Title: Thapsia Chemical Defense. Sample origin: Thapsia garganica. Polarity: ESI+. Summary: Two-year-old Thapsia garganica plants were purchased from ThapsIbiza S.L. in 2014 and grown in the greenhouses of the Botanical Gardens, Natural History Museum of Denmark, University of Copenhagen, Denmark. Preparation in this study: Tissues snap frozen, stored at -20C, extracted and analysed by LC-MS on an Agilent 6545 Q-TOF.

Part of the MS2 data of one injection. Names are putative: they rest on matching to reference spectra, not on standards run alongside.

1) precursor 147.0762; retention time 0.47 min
(42.0586, 4), (84.0440, 100) C4H6NO+ loss of CH5NO2, (84.0819, 4), (87.0437, 6) C4H7O2+ loss of CH4N2O,
(95.0113, 2), (101.0705, 9) C4H9N2O+ loss of CH2O2, (112.0389, 3), (130.0492, 76) C5H8NO3+ loss of NH3,
(130.0939, 3), (147.0776, 16) precursor
ID: [M+H]+ of C5H10N2O3: Glutamine, NC(=O)CCC(N)C(=O)O. Likely class: Carboxylic acids and derivatives. (p = 0.90).
Candidates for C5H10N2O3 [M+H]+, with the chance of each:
- Glutamine, NC(=O)CCC(N)C(=O)O 0.90
- something else 0.10

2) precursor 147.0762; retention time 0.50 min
(43.0167, 3), (84.0443, 100) C4H6NO+ loss of CH5NO2, (84.0895, 2), (85.0464, 2),
(88.0394, 3), (101.0702, 3), (102.0548, 10) C4H8NO2+ loss of CH3NO, (130.0492, 80) C5H8NO3+ loss of NH3,
(130.0922, 2), (147.0761, 4) precursor
ID: [M+H]+ of C5H10N2O3: Glutamine, NC(=O)CCC(N)C(=O)O. Likely class: Carboxylic acids and derivatives. (p = 0.91).
Candidates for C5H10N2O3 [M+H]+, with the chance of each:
- Glutamine, NC(=O)CCC(N)C(=O)O 0.91
- something else 0.09

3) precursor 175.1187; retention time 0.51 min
(60.0551, 30), (60.0897, 1), (70.0647, 99) C4H8N+ loss of C2H7N3O2, (70.0895, 5),
(97.0739, 2), (112.0848, 15), (116.0707, 87) C5H10NO2+ loss of CH5N3, (130.0967, 41) C5H12N3O+ loss of CH3NO,
(158.0923, 19) C6H12N3O2+ loss of NH3, (175.1185, 100) precursor
ID: Level 2: Arginine | C6H14N4O2 | [M+H]+ | N=C(N)NCCCC(N)C(=O)O. Compound class: Organic acids and derivatives / Carboxylic acids and derivatives.

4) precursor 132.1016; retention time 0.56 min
(41.0380, 96) C3H5+ loss of C3H9NO2, (42.0327, 13) C2H4N+ loss of C4H10O2, (43.0172, 6) C2H3O+ loss of C4H11NO, (43.0539, 46) C3H7+ loss of C3H7NO2,
(44.0491, 100) C2H6N+ loss of C4H8O2, (45.0329, 15) C2H5O+ loss of C4H9NO, (56.0494, 30) C3H6N+ loss of C3H8O2, (57.0569, 22),
(58.0654, 5) C3H8N+ loss of C3H6O2, (70.0658, 6) C4H8N+ loss of C2H6O2
ID: C6H14NO2+; most likely C6H13NO2 as [M+H]+. No structure assigned. (p = 0.86).
Candidates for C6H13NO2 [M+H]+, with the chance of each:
- Leucine, CC(C)CC(N)C(=O)O 0.15
- Norleucine, CCCCC(N)C(=O)O 0.06
- something else 0.79

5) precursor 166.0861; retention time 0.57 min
(51.0227, 9) C4H3+ loss of C5H9NO2, (65.0383, 4) C5H5+ loss of C4H7NO2, (77.0383, 100) C6H5+ phenyl, (79.0539, 7) C6H7+ loss of C3H5NO2,
(91.0542, 18) C7H7+ benzyl/tropylium, (93.0700, 4) C7H9+ loss of C2H3NO2, (102.0464, 3), (103.0545, 47) C8H7+ loss of CH5NO2,
(118.0650, 3) C8H8N+ loss of CH4O2, (120.0806, 6) C8H10N+ phenylalanine immonium
ID: Putatively Phenylalanine (C9H11NO2, [M+H]+): OC(=O)C(N)Cc1ccccc1. Class: Carboxylic acids and derivatives.

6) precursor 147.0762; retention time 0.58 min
(41.0383, 25) C3H5+ loss of C2H6N2O3, (44.0128, 4) CH2NO+ loss of C4H9NO2, (44.0479, 2), (45.0332, 2),
(56.0493, 100) C3H6N+ loss of C2H5NO3, (56.0876, 3), (65.0370, 1), (68.0483, 2),
(69.0331, 4) C4H5O+ loss of CH6N2O2, (84.0444, 31) C4H6NO+ loss of CH5NO2
ID: Formula C5H10N2O3, ion [M+H]+. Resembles Glutamine (N=C(O)CCC(N)C(=O)O) but not peak for peak; possibly an isomer. (Organic acids and derivatives / Carboxylic acids and derivatives)

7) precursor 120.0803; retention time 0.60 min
(42.0328, 3), (43.0532, 3), (56.0492, 11) C3H6N+ loss of C5H4, (65.0380, 4) C5H5+ loss of C3H5N,
(77.0382, 53) C6H5+ loss of C2H5N, (91.0542, 27) C7H7+ loss of CH3N, (93.0687, 6) C7H9+ loss of HCN, (102.0463, 4),
(103.0542, 100) C8H7+ loss of NH3, (120.0806, 25) precursor
ID: The ion is C8H10N+. (p = 1.00)

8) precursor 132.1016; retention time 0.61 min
(41.0377, 92) C3H5+ loss of C3H9NO2, (43.0173, 16) C2H3O+ loss of C4H11NO, (43.0536, 53) C3H7+ loss of C3H7NO2, (44.0489, 100) C2H6N+ loss of C4H8O2,
(45.0333, 20) C2H5O+ loss of C4H9NO, (51.0223, 13) C4H3+ loss of C2H11NO2, (53.0383, 14) C4H5+ loss of C2H9NO2, (56.0489, 47) C3H6N+ loss of C3H8O2,
(57.0575, 27), (69.0687, 14) C5H9+ loss of CH5NO2
ID: C6H14NO2+; most likely C6H13NO2 as [M+H]+. No structure assigned. (p = 0.83).
Candidates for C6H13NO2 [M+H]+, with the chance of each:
- Leucine, CC(C)CC(N)C(=O)O 0.14
- Norleucine, CCCCC(N)C(=O)O 0.06
- something else 0.80

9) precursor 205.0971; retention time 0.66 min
(118.0648, 56) C8H8N+ loss of C3H5NO2, (130.0646, 7) C9H8N+ indolylmethyl (quinolinium), (132.0803, 12) C9H10N+ loss of C2H3NO2, (142.0643, 7) C10H8N+ loss of CH5NO2,
(143.0730, 11) C10H9N+•, (144.0805, 30) C10H10N+ loss of CH3NO2, (146.0600, 100) C9H8NO+ loss of C2H5NO, (159.0919, 11) C10H11N2+ tryptophan immonium,
(170.0592, 7) C11H8NO+ loss of H2O + NH3, (188.0703, 21) C11H10NO2+ loss of NH3
ID: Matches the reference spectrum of Tryptophan. Formula C11H12N2O2, ion [M+H]+, structure NC(Cc1c[nH]c2ccccc12)C(=O)O. Compound class: Organoheterocyclic compounds > Indoles and derivatives.

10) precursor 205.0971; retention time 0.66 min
(77.0382, 15) C6H5+ phenyl, (91.0539, 100) C7H7+ loss of C4H6N2O2, (115.0540, 87) C9H7+ loss of C2H6N2O2, (116.0570, 12),
(117.0577, 77) C8H7N+•, (118.0646, 99) C8H8N+ loss of C3H5NO2, (130.0652, 38) C9H8N+ indolylmethyl (quinolinium), (132.0807, 10) C9H10N+ loss of C2H3NO2,
(142.0644, 24) C10H8N+ loss of CH5NO2, (143.0727, 48) C10H9N+•
ID: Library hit: Tryptophan; C11H12N2O2; [M+H]+; C(c1c[nH]c2ccccc12)C(N)C(=O)O. No standard was run, so an isomer is possible. Belongs to Organoheterocyclic compounds / Indoles and derivatives.

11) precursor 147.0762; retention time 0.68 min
(41.0384, 42) C3H5+ loss of C2H6N2O3, (42.0328, 4), (55.0174, 5), (56.0492, 100) C3H6N+ loss of C2H5NO3,
(56.0769, 5), (70.0282, 6), (77.0398, 4), (84.0441, 34) C4H6NO+ loss of CH5NO2,
(92.0581, 3), (118.0601, 4)
ID: Level 3: C5H10N2O3 | [M+H]+ | Glutamine or isomer | N=C(O)CCC(N)C(=O)O. Class: Organic acids and derivatives / Carboxylic acids and derivatives.

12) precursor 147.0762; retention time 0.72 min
(41.0384, 1), (56.0491, 2), (84.0443, 100) C4H6NO+ loss of CH5NO2, (84.0883, 3),
(101.0706, 6) C4H9N2O+ loss of CH2O2, (102.0543, 6) C4H8NO2+ loss of CH3NO, (105.0691, 1), (130.0495, 81) C5H8NO3+ loss of NH3,
(130.1077, 2), (147.0766, 16) precursor
ID: [M+H]+ of C5H10N2O3: Glutamine, NC(=O)CCC(N)C(=O)O. Likely class: Carboxylic acids and derivatives. (p = 0.91).
Candidates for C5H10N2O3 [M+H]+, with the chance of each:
- Glutamine, NC(=O)CCC(N)C(=O)O 0.91
- something else 0.09

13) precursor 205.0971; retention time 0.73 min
(117.0691, 4) C9H9+ loss of C2H4N2O2, (118.0647, 44) C8H8N+ loss of C3H5NO2, (132.0803, 12) C9H10N+ loss of C2H3NO2, (142.0646, 8) C10H8N+ loss of CH5NO2,
(143.0728, 6), (144.0804, 20) C10H10N+ loss of CH3NO2, (146.0596, 100) C9H8NO+ loss of C2H5NO, (159.0912, 8) C10H11N2+ tryptophan immonium,
(170.0594, 10) C11H8NO+ loss of H2O + NH3, (188.0700, 13) C11H10NO2+ loss of NH3
ID: Putatively Tryptophan (C11H12N2O2, [M+H]+): NC(Cc1c[nH]c2ccccc12)C(=O)O. (Organoheterocyclic compounds / Indoles and derivatives)

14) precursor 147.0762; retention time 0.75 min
(41.0369, 3), (56.0490, 6) C3H6N+ loss of C2H5NO3, (84.0442, 94) C4H6NO+ loss of CH5NO2, (84.0894, 3),
(87.0547, 3), (101.0712, 4) C4H9N2O+ loss of CH2O2, (102.0542, 4) C4H8NO2+ loss of CH3NO, (130.0494, 100) C5H8NO3+ loss of NH3,
(130.1062, 3), (147.0765, 14) precursor
ID: C5H10N2O3, seen as [M+H]+. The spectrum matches Glutamine, N=C(O)CCC(N)C(=O)O (MSI level 2). Compound class: Organic acids and derivatives / Carboxylic acids and derivatives.

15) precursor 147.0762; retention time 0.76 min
(41.0379, 18) C3H5+ loss of C2H6N2O3, (56.0490, 16) C3H6N+ loss of C2H5NO3, (74.0238, 2), (84.0442, 100) C4H6NO+ loss of CH5NO2,
(84.0810, 7), (84.1009, 2), (91.0538, 3), (101.0704, 2),
(102.0536, 4), (130.0491, 8) C5H8NO3+ loss of NH3
ID: [M+H]+, C5H10N2O3, N=C(O)CCC(N)C(=O)O, Glutamine [level 2]. (Organic acids and derivatives > Carboxylic acids and derivatives)

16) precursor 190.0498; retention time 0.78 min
(43.0175, 10) C2H3O+ loss of C8H5NO2, (56.0489, 4), (69.0700, 2), (95.0851, 11),
(112.1104, 12), (116.0491, 9) C8H6N+ loss of C2H2O3, (116.9767, 3), (130.1222, 12),
(144.0442, 100) C9H6NO+ loss of CH2O2, (144.1034, 3)
ID: C10H8NO3+; most likely C10H7NO3 as [M+H]+. No structure assigned. (p = 0.93).
Candidates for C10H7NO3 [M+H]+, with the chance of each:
- 3-Indoleglyoxylic acid, O=C(O)C(=O)c1c[nH]c2ccccc12 0.17
- Kynurenic acid, O=C(O)c1cc(=O)c2ccccc2[nH]1 0.11
- 8-hydroxy-2-quinolinecarboxylic acid, O=C(O)c1ccc2cccc(O)c2n1 0.03
- something else 0.69

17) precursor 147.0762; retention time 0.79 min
(41.0377, 3), (84.0444, 100) C4H6NO+ loss of CH5NO2, (84.0820, 5), (91.0542, 2),
(101.0703, 3) C4H9N2O+ loss of CH2O2, (119.0462, 2), (119.0847, 3), (130.0500, 66) C5H8NO3+ loss of NH3,
(130.1077, 2), (147.0752, 21) precursor
ID: C5H10N2O3, seen as [M+H]+. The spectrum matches Glutamine, OC(=N)CCC(N)C(=O)O (MSI level 2). Belongs to Carboxylic acids and derivatives.

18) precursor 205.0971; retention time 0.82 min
(118.0640, 41) C8H8N+ loss of C3H5NO2, (132.0814, 5) C9H10N+ loss of C2H3NO2, (142.0635, 18), (143.0725, 6),
(144.0796, 37) C10H10N+ loss of CH3NO2, (146.0596, 100) C9H8NO+ loss of C2H5NO, (146.0926, 6), (159.0887, 11),
(177.1417, 6), (188.0703, 28) C11H10NO2+ loss of NH3
ID: Putatively Tryptophan (C11H12N2O2, [M+H]+): c1cccc2c(CC(N)C(=O)O)c[nH]c12. Compound class: Organoheterocyclic compounds > Indoles and derivatives.

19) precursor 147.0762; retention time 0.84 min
(56.0485, 4) C3H6N+ loss of C2H5NO3, (84.0442, 100) C4H6NO+ loss of CH5NO2, (84.0786, 5), (91.0530, 2),
(101.0707, 4) C4H9N2O+ loss of CH2O2, (102.0542, 2) C4H8NO2+ loss of CH3NO, (129.0648, 3), (130.0494, 93) C5H8NO3+ loss of NH3,
(130.1071, 3), (147.0737, 19)
ID: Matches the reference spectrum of Glutamine. Formula C5H10N2O3, ion [M+H]+, structure C(N)(CCC(=N)O)C(=O)O. Class: Organic acids and derivatives > Carboxylic acids and derivatives.

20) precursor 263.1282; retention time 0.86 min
(73.0279, 28) C3H5O2+ loss of C12H14O2, (119.0843, 29) C9H11+ loss of C6H8O4, (133.1012, 44) C10H13+ loss of C5H6O4, (145.1023, 27),
(161.0954, 100) C11H13O+ loss of C4H6O3, (171.0796, 93) C12H11O+ loss of C3H8O3, (171.1170, 23) C13H15+ loss of C2H4O4, (173.0964, 42) C12H13O+ loss of C3H6O3,
(189.0900, 52) C12H13O2+ loss of C3H6O2, (199.1122, 21) C14H15O+ loss of CH2O2 + H2O
ID: The ion is C15H19O4+. (p = 1.00)

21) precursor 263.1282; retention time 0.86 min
(91.0543, 38) C7H7+ loss of C8H12O4, (93.0691, 22) C7H9+ loss of C8H10O4, (105.0691, 100) C8H9+ loss of C7H10O4, (128.0615, 36) C10H8+•,
(129.0683, 31), (133.1005, 23) C10H13+ loss of C5H6O4, (141.0700, 17) C11H9+ loss of C4H10O4, (143.0864, 20),
(145.0638, 16) C10H9O+ loss of C5H10O3, (161.0951, 18) C11H13O+ loss of C4H6O3
ID: C15H19O4+; most likely C15H18O4 as [M+H]+. No structure assigned. (p = 0.92)

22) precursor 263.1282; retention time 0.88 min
(143.0852, 27) C11H11+ loss of C4H8O4, (145.1007, 23) C11H13+ loss of C4H6O4, (161.0952, 30) C11H13O+ loss of C4H6O3, (171.0800, 58) C12H11O+ loss of C3H8O3,
(189.0903, 29) C12H13O2+ loss of C3H6O2, (199.1120, 16) C14H15O+ loss of CH2O2 + H2O, (219.1019, 26) C13H15O3+ loss of C2H4O, (219.1371, 13) C14H19O2+ loss of CO2,
(245.1183, 15) C15H17O3+ loss of H2O, (263.1283, 100) precursor
ID: The ion is C15H19O4+. (p = 1.00)

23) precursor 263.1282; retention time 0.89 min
(43.0175, 30) C2H3O+, (91.0534, 48) C7H7+ loss of C8H12O4, (105.0697, 100) C8H9+ loss of C7H10O4, (117.0695, 31) C9H9+ loss of C6H10O4,
(119.0850, 32) C9H11+ loss of C6H8O4, (128.0613, 51) C10H8+•, (129.0688, 29) C10H9+ loss of C5H10O4, (130.0775, 30) C10H10+•,
(133.1007, 46) C10H13+ loss of C5H6O4, (143.0847, 32) C11H11+ loss of C4H8O4
ID: [M+H]+ of C15H18O4. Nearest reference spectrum Psilostachyin B, C=C1C(=O)OC2C1CCC(C)=C1CCC(=O)OC12C; the fit is partial, so an isomer is as likely. Compound class: Prenol lipids.

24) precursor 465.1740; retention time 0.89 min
(101.0220, 2) C4H5O3+, (147.0763, 3), (197.0903, 3), (203.0518, 36) C6H12NaO6+,
(241.1202, 11), (279.0196, 3), (285.1094, 15) C15H18NaO4+ loss of C6H12O6, (286.1136, 2),
(303.1217, 3) C17H19O5+ loss of C4H11NaO5, (465.1735, 100) precursor
ID: C21H30NaO10+; most likely C21H30O10 as [M+Na]+. No structure assigned. (p = 0.94)

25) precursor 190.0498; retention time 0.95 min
(46.0286, 3), (63.0216, 6) C5H3+ loss of C5H5NO3, (89.0384, 100) C7H5+ loss of C3H3NO3, (89.0846, 4),
(98.9762, 3), (101.0393, 3) C8H5+ loss of C2H3NO3, (116.0491, 80) C8H6N+ loss of C2H2O3, (126.0146, 3),
(126.0347, 4), (144.0442, 10) C9H6NO+ loss of CH2O2
ID: Level 2: Kynurenic acid | C10H7NO3 | [M+H]+ | O=C(O)c1cc(=O)c2ccccc2[nH]1. Compound class: Organoheterocyclic compounds / Quinolines and derivatives.

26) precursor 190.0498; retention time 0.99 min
(41.0370, 5), (52.0182, 3), (63.0233, 7) C5H3+ loss of C5H5NO3, (72.9870, 4),
(89.0381, 100) C7H5+ loss of C3H3NO3, (89.0760, 4), (116.0492, 96) C8H6N+ loss of C2H2O3, (116.0899, 3),
(116.1052, 3), (144.0439, 21) C9H6NO+ loss of CH2O2
ID: Kynurenic acid, C10H7NO3, [M+H]+, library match (level 2). SMILES O=C(O)c1cc(=O)c2ccccc2[nH]1. Compound class: Quinolines and derivatives.

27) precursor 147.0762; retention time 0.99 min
(41.0376, 2), (56.0487, 2), (84.0441, 100) C4H6NO+ loss of CH5NO2, (85.0473, 2),
(88.0384, 5) C3H6NO2+ loss of C2H5NO, (91.0536, 2), (102.0529, 3), (111.0060, 2),
(130.0498, 55) C5H8NO3+ loss of NH3, (147.0749, 15) precursor
ID: [M+H]+ of C5H10N2O3: Glutamine, NC(=O)CCC(N)C(=O)O. Likely class: Carboxylic acids and derivatives. (p = 0.91).
Candidates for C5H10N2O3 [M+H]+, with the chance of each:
- Glutamine, NC(=O)CCC(N)C(=O)O 0.91
- something else 0.09

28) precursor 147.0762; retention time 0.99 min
(41.0380, 15) C3H5+ loss of C2H6N2O3, (43.0169, 3), (44.0117, 2), (56.0489, 11) C3H6N+ loss of C2H5NO3,
(84.0440, 100) C4H6NO+ loss of CH5NO2, (84.0811, 6), (119.0484, 1), (130.0490, 5) C5H8NO3+ loss of NH3
ID: [M+H]+ of C5H10N2O3: Glutamine, NC(=O)CCC(N)C(=O)O. Likely class: Carboxylic acids and derivatives. (p = 0.94).
Candidates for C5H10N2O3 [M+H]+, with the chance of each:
- Glutamine, NC(=O)CCC(N)C(=O)O 0.94
- something else 0.06

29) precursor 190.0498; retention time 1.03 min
(63.0234, 7) C5H3+ loss of C5H5NO3, (72.0523, 2), (72.9860, 4), (77.0385, 5),
(89.0386, 100) C7H5+ loss of C3H3NO3, (89.0862, 3), (90.0359, 4), (101.0382, 13) C8H5+ loss of C2H3NO3,
(116.0496, 77) C8H6N+ loss of C2H2O3, (144.0439, 12) C9H6NO+ loss of CH2O2
ID: C10H7NO3, seen as [M+H]+. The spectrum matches Kynurenic acid, O=C(O)c1cc(=O)c2ccccc2[nH]1 (MSI level 2). Compound class: Quinolines and derivatives.

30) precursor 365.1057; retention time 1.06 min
(83.9647, 16), (84.9086, 10), (98.9758, 12), (146.0586, 12),
(176.0717, 8), (183.0467, 15), (187.1217, 18), (201.0071, 8),
(203.0536, 100) C8H11O6+ loss of C4H11NaO5, (305.1504, 7)
ID: The ion is C12H22NaO11+. Likely class: Organooxygen compounds. (p = 0.94)
